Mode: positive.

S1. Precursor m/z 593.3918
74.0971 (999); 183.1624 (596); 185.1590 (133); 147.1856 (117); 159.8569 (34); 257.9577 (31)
No annotation. RT 0.4 min.

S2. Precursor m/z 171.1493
89.0715 (999) C3H9N2O+; 171.1494 (908) C9H19N2O+ (precursor); 72.0450 (871) C3H6NO+; 83.0861 (237) C6H11+; 55.0550 (100) C4H7+; 148.9768 (55)
Ion C9H19N2O+, likely [M+H]+ of C9H18N2O; structure open. (p = 0.90). RT 0.4 min.
Chance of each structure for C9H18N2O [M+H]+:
- 3-Cyclohexyl-1,1-dimethylurea, CN(C)C(=O)NC1CCCCC1: 0.14
- something else: 0.86

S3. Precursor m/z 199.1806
74.0971 (999) C4H12N+; 100.0762 (282) C5H10NO+; 199.1810 (205) C11H23N2O+ (precursor); 72.0451 (77) C3H6NO+; 83.0863 (71) C6H11+
Ion C11H23N2O+, likely [M+H]+ of C11H22N2O; structure open. Class: Organic carbonic acids and derivatives. (p = 0.96). RT 0.5 min.
Chance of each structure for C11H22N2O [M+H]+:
- 3-cyclohexyl-1,1-diethylurea, CCN(CC)C(=O)NC1CCCCC1: 0.20
- something else: 0.80

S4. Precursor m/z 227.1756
100.1125 (999) C6H14N+; 227.1756 (340) C12H23N2O2+ (precursor); 209.1653 (209) C12H21N2O+; 55.0551 (63) C4H7+; 83.0860 (59) C6H11+; 96.0813 (59) C6H10N+; 114.0917 (48) C6H12NO+; 221.9047 (44); 69.0705 (41) C5H9+
The ion is C12H23N2O2+. (p = 1.00). RT 0.5 min.

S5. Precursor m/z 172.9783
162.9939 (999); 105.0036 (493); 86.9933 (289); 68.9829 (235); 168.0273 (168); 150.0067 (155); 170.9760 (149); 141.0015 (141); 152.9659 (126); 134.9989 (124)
Unknown. RT 0.6 min.

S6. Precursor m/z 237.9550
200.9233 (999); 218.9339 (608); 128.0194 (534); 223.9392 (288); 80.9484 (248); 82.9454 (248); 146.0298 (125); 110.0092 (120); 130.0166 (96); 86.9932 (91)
Unassigned. RT 0.7 min.

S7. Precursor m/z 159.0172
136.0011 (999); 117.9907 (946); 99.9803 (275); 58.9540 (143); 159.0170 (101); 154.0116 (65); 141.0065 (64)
No annotation. RT 0.7 min.

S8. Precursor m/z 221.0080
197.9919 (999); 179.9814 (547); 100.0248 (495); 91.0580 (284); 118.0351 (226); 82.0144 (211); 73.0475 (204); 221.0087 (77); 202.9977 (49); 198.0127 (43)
Unassigned. RT 0.8 min.

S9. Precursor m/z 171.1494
89.0714 (999) C3H9N2O+; 171.1491 (906) C9H19N2O+ (precursor); 72.0450 (827) C3H6NO+; 83.0860 (235) C6H11+; 55.0549 (96) C4H7+; 140.1070 (38)
Ion C9H19N2O+, likely [M+H]+ of C9H18N2O; structure open. (p = 0.90). RT 0.9 min.
Chance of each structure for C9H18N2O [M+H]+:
- 3-Cyclohexyl-1,1-dimethylurea, CN(C)C(=O)NC1CCCCC1: 0.14
- something else: 0.86

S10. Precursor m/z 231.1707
100.0762 (999) C5H10NO+; 214.1438 (869) C11H20NO3+; 208.9549 (548); 231.1715 (449) C11H23N2O3+ (precursor); 114.0917 (309) C6H12NO+; 118.0868 (281) C5H12NO2+; 101.0602 (248) C5H9O2+; 213.1598 (163) C11H21N2O2+; 214.1224 (116); 159.0504 (112)
Ion C11H23N2O3+, likely [M+H]+ of C11H22N2O3; structure open. Class: Fatty Acyls. (p = 0.94). RT 0.9 min.
Chance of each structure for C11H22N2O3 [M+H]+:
- 5-(6-aminohexanoylamino)pentanoic acid, NCCCCCC(=O)NCCCCC(=O)O: 0.38
- something else: 0.62

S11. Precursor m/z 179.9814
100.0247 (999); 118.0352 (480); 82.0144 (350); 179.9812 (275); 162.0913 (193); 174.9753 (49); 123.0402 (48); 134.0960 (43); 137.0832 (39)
No confident match or formula. RT 1.0 min.

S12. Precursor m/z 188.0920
84.0450 (999) C4H6NO+; 83.0498 (335) C5H7O+; 126.0553 (305) C6H8NO2+; 167.0556 (276); 85.0290 (246) C4H5O2+; 111.0444 (238) C6H7O2+; 128.0707 (229) C6H10NO2+; 188.0909 (165) C8H14NO4+ (precursor); 60.0451 (163) C2H6NO+; 129.0553 (99) C6H9O3+
The ion is C8H14NO4+. Class: Organooxygen compounds. (p = 1.00). RT 1.0 min.

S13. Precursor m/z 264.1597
264.1598 (999) C15H22NO3+ (precursor); 196.0970 (141) C10H14NO3+; 246.1132 (48); 111.0445 (43) C6H7O2+; 144.0657 (39) C6H10NO3+; 83.0498 (27) C5H7O+; 246.1496 (26) C15H20NO2+; 232.0952 (25); 181.1467 (21); 204.1022 (21) C12H14NO2+
The ion is C15H22NO3+. (p = 0.95). RT 1.1 min.

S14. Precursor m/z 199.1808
74.0971 (999) C4H12N+; 100.0762 (317) C5H10NO+; 199.1808 (263) C11H23N2O+ (precursor); 83.0862 (85) C6H11+; 72.0451 (68) C3H6NO+; 194.0429 (64)
Ion C11H23N2O+, likely [M+H]+ of C11H22N2O; structure open. (p = 0.95). RT 1.1 min.
Chance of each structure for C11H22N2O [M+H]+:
- 3-cyclohexyl-1,1-diethylurea, CCN(CC)C(=O)NC1CCCCC1: 0.20
- something else: 0.80

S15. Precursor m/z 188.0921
128.0708 (999) C6H10NO2+; 167.0556 (569); 111.0445 (548) C6H7O2+; 84.0449 (421) C4H6NO+; 170.0811 (348) C8H12NO3+; 101.0602 (280) C5H9O2+; 83.0499 (213) C5H7O+; 149.0449 (190); 126.0554 (165) C6H8NO2+; 110.0607 (151) C6H8NO+
The ion is C8H14NO4+. Class: Organooxygen compounds. (p = 1.00). RT 1.2 min.

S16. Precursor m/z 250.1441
250.1438 (999) C14H20NO3+ (precursor); 176.1073 (58) C11H14NO+; 232.0965 (44); 232.1336 (40) C14H18NO2+; 190.0863 (38) C11H12NO2+; 113.0595 (35) C6H9O2+; 140.0710 (34) C7H10NO2+; 126.0551 (34) C6H8NO2+; 98.0604 (32) C5H8NO+; 204.1019 (28) C12H14NO2+
The ion is C14H20NO3+. (p = 0.99). RT 1.2 min.

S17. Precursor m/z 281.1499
281.1512 (999) C14H21N2O4+ (precursor); 245.1287 (300) C14H17N2O2+; 263.1396 (218) C14H19N2O3+; 263.1029 (96); 266.9991 (69); 235.1077 (57) C12H15N2O3+; 221.0928 (39) C11H13N2O3+; 218.0809 (38); 193.0983 (34) C10H13N2O2+; 73.0474 (30)
The ion is C14H21N2O4+. (p = 0.95). RT 1.2 min.

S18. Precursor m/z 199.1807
74.0971 (999) C4H12N+; 100.0761 (315) C5H10NO+; 199.1803 (238) C11H23N2O+ (precursor); 72.0449 (72) C3H6NO+; 83.0860 (68) C6H11+; 194.0432 (36)
Ion C11H23N2O+, likely [M+H]+ of C11H22N2O; structure open. (p = 0.94). RT 1.2 min.
Chance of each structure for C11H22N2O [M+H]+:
- 3-cyclohexyl-1,1-diethylurea, CCN(CC)C(=O)NC1CCCCC1: 0.20
- something else: 0.80

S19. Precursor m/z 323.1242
323.1244 (999) C15H19N2O6+ (precursor); 305.1134 (426) C15H17N2O5+; 74.0972 (167) C4H12N+; 277.1191 (154) C14H17N2O4+; 71.0498 (150) C4H7O+; 263.1044 (132) C13H15N2O4+; 277.0834 (110) C13H13N2O5+; 259.1073 (108); 305.0766 (97); 119.0862 (87) C9H11+
Tentative composition C15H19N2O6+. (p = 0.68). RT 1.2 min.

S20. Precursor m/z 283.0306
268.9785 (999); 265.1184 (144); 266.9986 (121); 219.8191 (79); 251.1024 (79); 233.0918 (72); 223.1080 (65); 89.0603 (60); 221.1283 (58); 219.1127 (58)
No annotation. RT 1.2 min.

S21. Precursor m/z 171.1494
89.0715 (999) C3H9N2O+; 171.1493 (881) C9H19N2O+ (precursor); 72.0450 (874) C3H6NO+; 83.0861 (250) C6H11+; 55.0550 (98) C4H7+; 148.9771 (65); 140.0702 (34); 143.0858 (30)
Ion C9H19N2O+, likely [M+H]+ of C9H18N2O; structure open. (p = 0.90). RT 1.2 min.
Chance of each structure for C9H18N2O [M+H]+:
- 3-Cyclohexyl-1,1-dimethylurea, CN(C)C(=O)NC1CCCCC1: 0.14
- something else: 0.86

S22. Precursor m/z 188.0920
128.0708 (999) C6H10NO2+; 146.0812 (707) C6H12NO3+; 84.0449 (648) C4H6NO+; 114.0553 (413) C5H8NO2+; 126.0552 (368) C6H8NO2+; 156.0654 (287) C7H10NO3+; 167.0556 (280); 86.0605 (263) C4H8NO+; 96.0448 (208) C5H6NO+; 188.0910 (141) C8H14NO4+ (precursor)
The ion is C8H14NO4+. Class: Organooxygen compounds. May be an in-source fragment. (p = 1.00). RT 1.3 min.

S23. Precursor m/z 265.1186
265.1197 (999) C13H17N2O4+ (precursor); 247.1082 (243) C13H15N2O3+; 219.1145 (141) C12H15N2O2+; 247.1449 (77); 237.1238 (58) C12H17N2O3+; 191.1182 (57) C11H15N2O+; 233.0917 (55); 221.1286 (53) C12H17N2O2+; 202.0868 (39) C12H12NO2+; 175.1231 (34) C11H15N2+
The ion is C13H17N2O4+. (p = 1.00). RT 1.3 min.

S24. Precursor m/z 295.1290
295.1303 (999) C14H19N2O5+ (precursor); 277.1189 (314) C14H17N2O4+; 235.1089 (112) C12H15N2O3+; 277.0817 (106); 249.1240 (100) C13H17N2O3+; 232.0970 (100) C13H14NO3+; 233.1286 (85) C13H17N2O2+; 277.1536 (84); 249.0872 (73) C12H13N2O4+; 250.1100 (70)
The ion is C14H19N2O5+. (p = 0.98). RT 1.3 min.
Chance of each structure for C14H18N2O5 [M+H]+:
- NC(=O)CCC(NC(Cc1ccccc1)C(=O)O)C(=O)O: 0.45
- Aspartame, COC(=O)C(Cc1ccccc1)NC(=O)C(N)CC(=O)O: 0.24
- something else: 0.31

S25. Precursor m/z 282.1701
282.1715 (999) C15H24NO4+ (precursor); 74.0970 (222) C4H12N+; 222.1494 (56) C13H20NO2+; 208.1342 (54) C12H18NO2+; 220.8166 (32); 236.0927 (29); 264.1236 (27); 218.0826 (25); 236.1295 (23) C13H18NO3+; 264.0895 (22)
The ion is C15H24NO4+. (p = 0.99). RT 1.4 min.

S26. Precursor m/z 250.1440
250.1438 (999) C14H20NO3+ (precursor); 124.0763 (59) C7H10NO+; 232.1342 (49) C14H18NO2+; 232.0966 (41); 204.1021 (33) C12H14NO2+; 206.1173 (31); 146.0812 (28) C6H12NO3+; 190.0866 (26) C11H12NO2+; 176.1073 (26) C11H14NO+; 176.0701 (23)
The ion is C14H20NO3+. (p = 0.98). RT 1.4 min.

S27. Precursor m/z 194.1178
194.1179 (999) C11H16NO2+ (precursor); 176.1070 (132) C11H14NO+; 135.0444 (100) C8H7O2+; 121.0886 (59) C8H11N+•; 162.0910 (54) C10H12NO+; 148.1124 (42) C10H14N+; 134.0965 (39) C9H12N+; 58.0658 (38) C3H8N+; 152.0705 (20) C8H10NO2+; 176.0703 (18)
The ion is C11H16NO2+. (p = 1.00). RT 1.4 min.

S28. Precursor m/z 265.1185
265.1196 (999) C13H17N2O4+ (precursor); 247.1082 (280) C13H15N2O3+; 219.1145 (137) C12H15N2O2+; 247.1437 (91); 205.0979 (62) C11H13N2O2+; 221.1288 (55) C12H17N2O2+; 233.1300 (51); 233.0932 (50) C12H13N2O3+; 173.1076 (49) C11H13N2+; 219.7873 (45)
The ion is C13H17N2O4+. (p = 0.99). RT 1.4 min.

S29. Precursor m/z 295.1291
295.1298 (999) C14H19N2O5+ (precursor); 277.1190 (359) C14H17N2O4+; 235.1090 (116) C12H15N2O3+; 249.1225 (98); 277.1554 (95); 206.1168 (91); 278.1012 (90); 263.1039 (88) C13H15N2O4+; 249.0873 (85) C12H13N2O4+; 277.0839 (78)
The ion is C14H19N2O5+. (p = 0.97). RT 1.4 min.

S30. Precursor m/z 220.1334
220.1332 (999) C13H18NO2+ (precursor); 174.0913 (37) C11H12NO+; 127.0755 (36) C7H11O2+; 202.0859 (32); 159.1031 (29); 146.0965 (28) C10H12N+; 202.1225 (25) C13H16NO+; 88.0762 (21) C4H10NO+; 160.1117 (17) C11H14N+; 55.0320 (15)
The ion is C13H18NO2+. (p = 0.93). RT 1.5 min.

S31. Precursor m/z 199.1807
74.0970 (999) C4H12N+; 100.0762 (280) C5H10NO+; 199.1806 (240) C11H23N2O+ (precursor); 83.0860 (66) C6H11+; 72.0449 (60) C3H6NO+; 140.0708 (31)
Ion C11H23N2O+, likely [M+H]+ of C11H22N2O; structure open. Class: Organic carbonic acids and derivatives. (p = 0.94). RT 1.5 min.
Chance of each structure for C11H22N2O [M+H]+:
- 3-cyclohexyl-1,1-diethylurea, CCN(CC)C(=O)NC1CCCCC1: 0.20
- something else: 0.80

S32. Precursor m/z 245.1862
228.1596 (999) C12H22NO3+; 115.0757 (818) C6H11O2+; 100.0761 (810) C5H10NO+; 245.1867 (603) C12H25N2O3+ (precursor); 132.1020 (510) C6H14NO2+; 114.0916 (317) C6H12NO+; 69.0705 (131) C5H9+; 213.1598 (111) C11H21N2O2+; 96.0813 (82) C6H10N+; 79.0549 (64) C6H7+
Ion C12H25N2O3+, likely [M+H]+ of C12H24N2O3; structure open. Class: Fatty Acyls. (p = 0.98). RT 1.6 min.
Chance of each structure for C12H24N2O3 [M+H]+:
- N-(6-aminohexanoyl)-6-aminohexanoic acid, NCCCCCC(=O)NCCCCCC(=O)O: 0.43
- something else: 0.57

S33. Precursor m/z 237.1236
237.1235 (999) C12H17N2O3+ (precursor); 205.0972 (690) C11H13N2O2+; 136.0758 (243) C8H10NO+; 219.1127 (152) C12H15N2O2+; 177.1024 (103) C10H13N2O+; 154.0863 (90) C8H12NO2+; 219.8914 (80); 220.0961 (70); 219.1499 (57); 191.1193 (49) C11H15N2O+
The ion is C12H17N2O3+. (p = 0.96). RT 1.6 min.

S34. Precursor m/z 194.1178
194.1179 (999) C11H16NO2+ (precursor); 162.0914 (400) C10H12NO+; 135.0443 (147) C8H7O2+; 134.0963 (129) C9H12N+; 176.1076 (69) C11H14NO+; 152.1076 (63) C9H14NO+; 148.0759 (48) C9H10NO+; 121.0890 (39); 176.0695 (39); 58.0660 (37) C3H8N+
The ion is C11H16NO2+. (p = 1.00). RT 1.6 min.

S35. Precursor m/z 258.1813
114.0917 (999) C6H12NO+; 96.0812 (148) C6H10N+; 241.1546 (143) C12H21N2O3+; 224.1284 (137); 128.0709 (107) C6H10NO2+; 131.1183 (86) C6H15N2O+; 100.0761 (81) C5H10NO+; 241.1279 (65); 180.0648 (55); 212.0913 (54)
Ion C12H24N3O3+, likely [M+H]+ of C12H23N3O3; structure open. Class: Fatty Acyls. (p = 0.94). RT 1.7 min.
Chance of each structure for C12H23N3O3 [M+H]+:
- NC(=O)CCCCCNC(=O)CCCCC(N)=O (in silico): 0.18
- something else: 0.82

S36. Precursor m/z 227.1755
227.1754 (999) C12H23N2O2+ (precursor); 96.0812 (345) C6H10N+; 114.0916 (154) C6H12NO+; 209.1649 (113) C12H21N2O+; 100.1124 (84) C6H14N+; 69.0706 (69) C5H9+; 113.1078 (54) C6H13N2+; 210.1123 (43); 79.0548 (23) C6H7+; 182.1176 (20) C10H16NO2+
The ion is C12H23N2O2+. (p = 0.99). RT 1.7 min.

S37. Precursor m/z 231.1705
114.0916 (999) C6H12NO+; 213.1599 (207) C11H21N2O2+; 182.0811 (170); 131.1180 (168) C6H15N2O+; 154.0862 (120) C8H12NO2+; 96.0812 (60) C6H10N+; 214.1434 (55); 55.0548 (45) C4H7+; 86.0969 (36)
The ion is C11H23N2O3+. (p = 0.96). RT 1.7 min.
Chance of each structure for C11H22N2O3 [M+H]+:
- 6-(5-hydroxypentanoylamino)hexanamide, NC(=O)CCCCCNC(=O)CCCCO: 0.25
- something else: 0.75

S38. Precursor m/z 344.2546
344.2549 (999) C17H34N3O4+ (precursor); 214.1440 (701) C11H20NO3+; 100.0762 (598) C5H10NO+; 114.0917 (489) C6H12NO+; 231.1706 (469) C11H23N2O3+; 327.2286 (306) C17H31N2O4+; 118.0867 (202) C5H12NO2+; 227.1753 (172) C12H23N2O2+; 96.0813 (141) C6H10N+; 326.2446 (132) C17H32N3O3+
Ion C17H34N3O4+, likely [M+H]+ of C17H33N3O4; structure open. (p = 0.98). RT 1.8 min.
Chance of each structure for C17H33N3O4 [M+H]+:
- NCCCCCC(=O)NCCCCCC(=O)NCCCCC(=O)O (in silico): 0.14
- CC(C)C(NC(=O)CCCCCNC(=O)CCCCCN)C(=O)O (in silico): 0.03
- something else: 0.83

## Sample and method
Source given for the study: environmental samples
MS platform: Q Exactive HF
Preparation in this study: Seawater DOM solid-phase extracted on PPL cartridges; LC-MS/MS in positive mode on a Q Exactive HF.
Sample: method: LC-MS/MS positive mode, Q Exactive HF; extract: PPL solid-phase extraction; material: seawater dissolved organic matter; setting: ocean cast 43
Title: LC-MS/MS based non-targeted metabolomics from PPL solid-phase-extracted DOM from EXPORTS
